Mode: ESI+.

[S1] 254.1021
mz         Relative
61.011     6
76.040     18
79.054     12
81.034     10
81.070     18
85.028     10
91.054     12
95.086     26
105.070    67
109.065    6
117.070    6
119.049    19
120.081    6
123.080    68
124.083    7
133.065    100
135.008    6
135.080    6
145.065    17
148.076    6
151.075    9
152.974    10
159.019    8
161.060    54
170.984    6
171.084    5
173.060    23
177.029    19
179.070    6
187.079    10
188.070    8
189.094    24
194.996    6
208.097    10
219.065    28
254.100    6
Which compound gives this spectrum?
The ion is C12H16NO5+. Confidence 1.00. It comes off at 2.6 min.
Peak formulas, by exact mass: 76.040 C2H6NO2+; 79.054 C6H7+; 81.034 C5H5O+; 81.070 C6H9+; 85.028 C4H5O2+; 91.054 C7H7+; 95.086 C7H11+; 105.070 C8H9+; 109.065 C7H9O+; 117.070 C9H9+; 119.049 C8H7O+; 120.081 C8H10N+; 123.080 C8H11O+; 133.065 C9H9O+; 135.080 C9H11O+; 145.065 C10H9O+; 148.076 C9H10NO+; 151.075 C9H11O2+; 161.060 C10H9O2+ loss of C2H7NO3; 173.060 C11H9O2+ loss of CH7NO3; 179.070 C10H11O3+ loss of C2H5NO2; 188.070 C11H10NO2+ loss of CH6O3; 208.097 C11H14NO3+ loss of CH2O2; 219.065 C12H11O4+ loss of H2O + NH3; 254.100 C12H16NO5+ precursor

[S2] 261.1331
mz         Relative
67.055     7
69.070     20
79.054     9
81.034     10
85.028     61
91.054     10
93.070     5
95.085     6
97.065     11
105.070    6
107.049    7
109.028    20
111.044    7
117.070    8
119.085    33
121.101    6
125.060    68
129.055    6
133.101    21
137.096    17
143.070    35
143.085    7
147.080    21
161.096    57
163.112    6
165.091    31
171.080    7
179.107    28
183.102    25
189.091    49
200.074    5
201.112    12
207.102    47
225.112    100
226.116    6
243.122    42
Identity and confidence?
The ion is C12H21O6+. Confidence 0.99. It comes off at 2.6 min.
Peak formulas, by exact mass: 67.055 C5H7+; 69.070 C5H9+; 79.054 C6H7+; 81.034 C5H5O+; 85.028 C4H5O2+; 91.054 C7H7+; 93.070 C7H9+; 95.085 C7H11+; 97.065 C6H9O+; 105.070 C8H9+; 107.049 C7H7O+; 109.028 C6H5O2+; 111.044 C6H7O2+; 117.070 C9H9+; 119.085 C9H11+; 121.101 C9H13+; 125.060 C7H9O2+; 129.055 C6H9O3+; 133.101 C10H13+; 137.096 C9H13O+; 143.070 C7H11O3+; 143.085 C11H11+; 147.080 C10H11O+; 161.096 C11H13O+; 163.112 C11H15O+ loss of CH6O5; 165.091 C10H13O2+ loss of C2H8O4; 171.080 C12H11O+ loss of H10O5; 179.107 C11H15O2+ loss of CH6O4; 183.102 C10H15O3+ loss of C2H6O3; 189.091 C12H13O2+ loss of H8O4; 201.112 C10H17O4+ loss of C2H4O2; 207.102 C12H15O3+ loss of 3 H2O; 225.112 C12H17O4+ loss of 2 H2O; 243.122 C12H19O5+ loss of H2O

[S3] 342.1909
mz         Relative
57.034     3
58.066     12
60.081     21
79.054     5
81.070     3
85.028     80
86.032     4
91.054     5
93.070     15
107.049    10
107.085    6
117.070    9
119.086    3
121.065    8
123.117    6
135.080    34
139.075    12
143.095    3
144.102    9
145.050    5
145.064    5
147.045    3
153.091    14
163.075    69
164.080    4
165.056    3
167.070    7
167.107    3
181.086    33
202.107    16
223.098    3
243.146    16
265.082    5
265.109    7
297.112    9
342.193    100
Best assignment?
[M+H]+ of CAR 10:3;O2, C17H27NO6 (rule-based lipid annotation). It comes off at 2.6 min.
Peak formulas, by exact mass: 58.066 C3H8N+; 60.081 C3H10N+; 79.054 C6H7+; 81.070 C6H9+; 85.028 C4H5O2+; 91.054 C7H7+; 93.070 C7H9+; 107.049 C7H7O+; 107.085 C8H11+; 117.070 C9H9+; 121.065 C8H9O+; 123.117 C9H15+; 135.080 C9H11O+; 139.075 C8H11O2+; 144.102 C7H14NO2+; 145.050 C6H9O4+; 145.064 C10H9O+; 147.045 C9H7O2+; 153.091 C9H13O2+; 163.075 C10H11O2+; 167.070 C9H11O3+; 167.107 C10H15O2+; 181.086 C10H13O3+; 202.107 C9H16NO4+; 342.193 C17H28NO6+ precursor

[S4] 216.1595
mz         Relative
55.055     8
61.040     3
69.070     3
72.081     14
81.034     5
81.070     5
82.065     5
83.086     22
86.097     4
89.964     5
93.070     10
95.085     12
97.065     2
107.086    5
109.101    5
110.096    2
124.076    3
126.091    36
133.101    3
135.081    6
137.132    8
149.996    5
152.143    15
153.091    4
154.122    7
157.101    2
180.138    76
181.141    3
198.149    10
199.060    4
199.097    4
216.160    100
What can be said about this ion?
The ion is C11H22NO3+. Confidence 1.00. It comes off at 2.6 min.
Peak formulas, by exact mass: 55.055 C4H7+; 69.070 C5H9+; 72.081 C4H10N+; 81.034 C5H5O+; 81.070 C6H9+; 82.065 C5H8N+; 83.086 C6H11+; 86.097 C5H12N+; 93.070 C7H9+; 95.085 C7H11+; 107.086 C8H11+; 109.101 C8H13+; 126.091 C7H12NO+ loss of C4H10O2; 135.081 C9H11O+ loss of C2H11NO2; 137.132 C10H17+ loss of CH5NO3; 152.143 C10H18N+ loss of CH2O2 + H2O; 153.091 C9H13O2+ loss of C2H9NO; 154.122 C9H16NO+ loss of C2H6O2; 180.138 C11H18NO+ loss of 2 H2O; 198.149 C11H20NO2+ loss of H2O; 216.160 C11H22NO3+ precursor

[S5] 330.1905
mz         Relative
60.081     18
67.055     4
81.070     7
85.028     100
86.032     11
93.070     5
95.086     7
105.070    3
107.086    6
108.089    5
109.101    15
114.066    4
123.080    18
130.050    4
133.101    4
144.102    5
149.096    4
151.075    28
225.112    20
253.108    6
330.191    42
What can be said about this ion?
Level 3: CAR 9:2;O2 | C16H27NO6 | [M+H]+. It comes off at 2.6 min.
Peak formulas, by exact mass: 60.081 C3H10N+; 81.070 C6H9+; 85.028 C4H5O2+; 93.070 C7H9+; 95.086 C7H11+; 107.086 C8H11+; 109.101 C8H13+; 123.080 C8H11O+; 144.102 C7H14NO2+; 151.075 C9H11O2+; 225.112 C12H17O4+; 253.108 C13H17O5+ loss of C3H11NO; 330.191 C16H28NO6+ precursor

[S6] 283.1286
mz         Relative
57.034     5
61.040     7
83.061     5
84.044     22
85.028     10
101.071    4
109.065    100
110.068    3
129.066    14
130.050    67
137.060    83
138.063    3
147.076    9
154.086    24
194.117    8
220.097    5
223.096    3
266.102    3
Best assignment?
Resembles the [M+H]+ spectrum of a known compound (CC=CC=CC(=O)NC(CCC(N)=O)C(=O)O, m/z 241.1183); the precursor differs by +C2H2O. 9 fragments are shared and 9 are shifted. That gives C13H18N2O5 ([M+H]+). The formula is firmer than the structure. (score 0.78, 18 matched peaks). It comes off at 2.6 min.
Peak formulas, by exact mass: 57.034 C3H5O+; 83.061 C4H7N2+; 84.044 C4H6NO+; 85.028 C4H5O2+; 101.071 C4H9N2O+; 109.065 C7H9O+; 129.066 C5H9N2O2+; 130.050 C5H8NO3+; 137.060 C8H9O2+; 147.076 C5H11N2O3+; 154.086 C8H12NO2+; 223.096 C12H15O4+ loss of CH4N2O; 266.102 C13H16NO5+ loss of NH3

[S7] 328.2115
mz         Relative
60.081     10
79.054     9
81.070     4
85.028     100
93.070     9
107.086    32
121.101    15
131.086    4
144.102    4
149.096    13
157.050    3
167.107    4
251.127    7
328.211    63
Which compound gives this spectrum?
Lipid: CAR 10:2;O (C17H29NO5, [M+H]+). Only the carbons, unsaturation and extra oxygens of the chain are known. It comes off at 2.6 min.
Peak formulas, by exact mass: 60.081 C3H10N+; 79.054 C6H7+; 81.070 C6H9+; 85.028 C4H5O2+; 93.070 C7H9+; 107.086 C8H11+; 121.101 C9H13+; 131.086 C10H11+; 144.102 C7H14NO2+; 149.096 C10H13O+; 251.127 C14H19O4+ loss of C3H11NO; 328.211 C17H30NO5+ precursor

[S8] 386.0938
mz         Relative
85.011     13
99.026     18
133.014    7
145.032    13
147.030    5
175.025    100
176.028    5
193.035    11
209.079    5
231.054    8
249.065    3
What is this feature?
Unknown. It comes off at 2.6 min.

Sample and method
Organism: Homo sapiens
Mass spectrometer: Q Exactive
Clinical group: no diabetes, overweight
Material: urine
Method: C18 RP-UHPLC, positive mode, Q Exactive
Title: IIN - Seed Urine Data
